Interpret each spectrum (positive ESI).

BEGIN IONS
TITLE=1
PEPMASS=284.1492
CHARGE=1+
84.0813 5 C5H10N+
86.0968 12 C5H12N+ (loss of C9H10O5)
89.0602 10 C4H9O2+ (loss of C10H13NO3)
95.0862 3
103.0393 8 C4H7O3+ (loss of C10H15NO2)
105.0701 34 C8H9+ (loss of C6H13NO5)
106.0748 4
114.0677 9
116.0708 9 C5H10NO2+ (loss of C9H12O3)
122.0966 7 C8H12N+ (loss of C6H10O5)
133.0874 6
134.0965 23 C9H12N+ (loss of C5H10O5)
173.0921 5
238.1183 4
238.1592 4
239.1526 5
248.1322 10
266.1381 100 C14H20NO4+ (loss of H2O)
267.1421 20
END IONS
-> Ion C14H22NO5+, likely [M+H]+ of C14H21NO5; structure open. Estimated probability 0.88. It comes off at 42 s.

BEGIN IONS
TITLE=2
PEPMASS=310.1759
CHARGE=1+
84.0449 26 C4H6NO+
84.0821 17
86.0969 16 C5H12N+
88.1126 13 C5H14N+
95.0618 8
97.0299 7
98.0604 11 C5H8NO+
116.0707 12 C5H10NO2+ (loss of C10H14N2O2)
119.0494 7 C8H7O+ (loss of C7H17N3O3)
120.0809 16 C8H10N+ (loss of C7H14N2O4)
123.0456 14
126.0550 14 C6H8NO2+ (loss of C9H16N2O2)
129.1022 8 C6H13N2O+ (loss of C9H11NO3)
130.0499 13 C5H8NO3+ (loss of C10H16N2O)
132.0824 13
136.0756 69 C8H10NO+ (loss of C7H14N2O3)
147.0439 11 C9H7O2+ (loss of C6H17N3O2)
165.0545 69 C9H9O3+ (loss of C6H15N3O)
166.0862 7 C9H12NO2+ (loss of C6H12N2O2)
180.0881 11
182.0810 57 C9H12NO3+ (loss of C6H12N2O)
195.1156 7
202.0862 10 C12H12NO2+ (loss of C3H12N2O2)
213.1231 60 C10H17N2O3+ (loss of C5H7NO)
214.1257 7
219.1497 7 C13H19N2O+ (loss of C2H5NO3)
237.1594 14 C13H21N2O2+ (loss of C2H3NO2)
246.1602 7 C14H20N3O+ (loss of CH2O2 + H2O)
248.0960 9
264.1244 15 C14H18NO4+ (loss of CH6N2)
264.1700 30 C14H22N3O2+ (loss of CH2O2)
265.1759 7
292.1174 18
293.1209 7
294.1018 8
310.1755 100 C15H24N3O4+ precursor
END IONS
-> Ion C15H24N3O4+, likely [M+H]+ of C15H23N3O4; structure open. Estimated probability 0.92. It comes off at 35 s.
Candidates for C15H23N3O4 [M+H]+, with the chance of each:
Pro-Pro-Pro, O=C(O)C1CCCN1C(=O)C1CCCN1C(=O)C1CCCN1 (0.39)
H-Lys-Tyr-OH, NCCCCC(N)C(=O)NC(Cc1ccc(O)cc1)C(=O)O (0.05)
other (0.56)

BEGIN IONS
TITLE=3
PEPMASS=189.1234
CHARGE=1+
75.0559 6 C2H7N2O+ (loss of C6H10O2)
86.0969 100 C5H12N+ (loss of C3H5NO3)
87.0445 11 C4H7O2+ (loss of C4H10N2O)
87.1001 7
100.0762 3
114.0916 3
115.0392 3
116.9663 5
130.0863 3
132.1019 66 C6H14NO2+ (loss of C2H3NO)
133.1055 5
139.9821 7
143.1178 54 C7H15N2O+ (loss of CH2O2)
144.1215 5
167.9769 14
171.1490 6
189.1232 5 C8H17N2O3+ precursor
END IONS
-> Ion C8H17N2O3+, likely [M+H]+ of C8H16N2O3; structure open. Likely class: Carboxylic acids and derivatives. Estimated probability 0.97. It comes off at 35 s.
Candidates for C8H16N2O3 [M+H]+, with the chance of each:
Gly-Leu, CC(C)CC(NC(=O)CN)C(=O)O (0.34)
Gly-Ile, CCC(C)C(NC(=O)CN)C(=O)O (0.08)
other (0.58)

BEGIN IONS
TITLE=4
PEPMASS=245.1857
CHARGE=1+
84.0812 19 C5H10N+ (loss of C7H15NO3)
86.0605 6 C4H8NO+ (loss of C8H17NO2)
86.0969 100 C5H12N+ (loss of C7H13NO3)
87.0557 8 C3H7N2O+ (loss of C9H18O2)
87.1002 5
88.0397 16 C3H6NO2+ (loss of C9H19NO)
110.0238 5 C5H4NO2+ (loss of C7H21NO)
114.0664 4
124.0870 6
129.1022 6 C6H13N2O+ (loss of C6H12O2)
132.1018 34 C6H14NO2+ (loss of C6H11NO)
141.1021 15 C7H13N2O+ (loss of C5H12O2)
147.1126 3
155.1176 3
156.1013 3
166.0861 22
183.1127 6 C9H15N2O2+ (loss of C3H10O)
187.1074 16 C8H15N2O3+ (loss of C4H10)
200.1403 3
201.1026 4
201.1228 25 C9H17N2O3+ (loss of C3H8)
209.1649 3
210.1488 5 C12H20NO2+ (loss of H2O + NH3)
212.0913 20
215.0887 46
228.1590 5 C12H22NO3+ (loss of NH3)
229.1179 10
229.1528 4
245.1854 48 C12H25N2O3+ precursor
END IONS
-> Ion C12H25N2O3+, likely [M+H]+ of C12H24N2O3; structure open. Likely class: Carboxylic acids and derivatives. Estimated probability 0.91. It comes off at 41 s.
Candidates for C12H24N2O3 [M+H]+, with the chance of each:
Leucylleucine, CC(C)CC(N)C(=O)NC(CC(C)C)C(=O)O (0.10)
H-Leu-Ile-OH, CCC(C)C(NC(=O)C(N)CC(C)C)C(=O)O (0.05)
other (0.85)

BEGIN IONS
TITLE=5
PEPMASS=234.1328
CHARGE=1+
84.0813 33 C5H10N+ (loss of C5H10O5)
86.0605 15 C4H8NO+ (loss of C6H12O4)
86.0969 52 C5H12N+ (loss of C5H8O5)
87.0455 21
88.0407 14
88.1125 46 C5H14N+ (loss of C5H6O5)
95.0860 33 C7H11+ (loss of C3H9NO5)
100.0761 11 C5H10NO+ (loss of C5H10O4)
103.0394 22 C4H7O3+ (loss of C6H13NO2)
106.0865 11 C4H12NO2+ (loss of C6H8O3)
116.0708 10 C5H10NO2+ (loss of C5H10O3)
118.0864 9 C5H12NO2+ (loss of C5H8O3)
120.0808 10 C8H10N+ (loss of C2H10O5)
122.0638 8
128.1070 12 C7H14NO+ (loss of C3H6O4)
130.0862 18 C6H12NO2+ (loss of C4H8O3)
132.1022 8 C6H14NO2+ (loss of C4H6O3)
138.0913 14 C8H12NO+ (loss of C2H8O4)
154.1247 8
156.1018 100 C8H14NO2+ (loss of C2H6O3)
157.1051 10
161.0708 9
163.0748 9 C10H11O2+ (loss of H9NO3)
168.9976 8
170.1180 8 C9H16NO2+ (loss of CH2O2 + H2O)
172.0966 10 C8H14NO3+ (loss of C2H6O2)
174.1149 39
180.1016 8 C10H14NO2+ (loss of 3 H2O)
198.1152 23
210.9951 13
213.0135 14
216.1228 16 C10H18NO4+ (loss of H2O)
216.1593 9
218.1383 10
231.0209 29
234.1331 58 C10H20NO5+ precursor
END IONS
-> Ion C10H20NO5+, likely [M+H]+ of C10H19NO5; structure open. Estimated probability 0.93. It comes off at 31 s.

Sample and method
Sample origin: Homo sapiens
Mass spectrometer: Q Exactive
Preparation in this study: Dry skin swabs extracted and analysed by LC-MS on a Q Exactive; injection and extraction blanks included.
Material: skin swab, left hip (dry swab)
Clinical group: post rupture
Time: 16 days since placement
Dataset: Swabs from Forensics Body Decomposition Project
